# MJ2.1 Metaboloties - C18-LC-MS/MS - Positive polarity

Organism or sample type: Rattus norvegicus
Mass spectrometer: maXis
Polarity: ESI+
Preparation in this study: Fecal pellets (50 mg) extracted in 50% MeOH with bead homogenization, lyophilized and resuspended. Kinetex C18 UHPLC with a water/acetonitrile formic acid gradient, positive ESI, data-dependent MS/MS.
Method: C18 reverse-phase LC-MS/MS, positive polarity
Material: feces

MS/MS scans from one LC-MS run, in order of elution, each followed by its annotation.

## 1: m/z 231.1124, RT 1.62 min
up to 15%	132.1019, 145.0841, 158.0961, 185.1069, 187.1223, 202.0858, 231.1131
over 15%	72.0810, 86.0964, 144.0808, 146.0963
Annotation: Ion C13H15N2O2+, likely [M+H]+ of C13H14N2O2; structure open. Estimated probability 0.96.
Peak formulas, by exact mass: 231.1131 precursor; 202.0858 C12H12NO2+ (CH3N lost); 185.1069 C12H13N2+ (CH2O2 lost); 158.0961 C11H12N+ (C2H3NO2 lost); 146.0963 C10H12N+ (C3H3NO2 lost); 144.0808 C10H10N+ (C3H5NO2 lost); 72.0810 C4H10N+ (C9H5NO2 lost)
Ranked candidates for C13H14N2O2 [M+H]+: 0.15 CN1Cc2[nH]c3ccccc3c2CC1C(=O)O; 0.06 Cc1cccc2c3c([nH]c12)CNC(C(=O)O)C3; 0.05 Cc1ccc2[nH]c3c(c2c1)CC(C(=O)O)NC3; 0.74 none of these

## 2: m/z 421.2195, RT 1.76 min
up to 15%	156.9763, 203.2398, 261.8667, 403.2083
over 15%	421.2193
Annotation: Composition C21H34NaO7+; not identified further. Estimated probability 0.94.
Peak formulas, by exact mass: 421.2193 precursor; 403.2083 C21H32NaO6+ (H2O lost)

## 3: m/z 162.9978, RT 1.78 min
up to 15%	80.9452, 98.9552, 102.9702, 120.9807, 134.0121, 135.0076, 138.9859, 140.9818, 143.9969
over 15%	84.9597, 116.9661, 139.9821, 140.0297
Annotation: No confident match or formula.
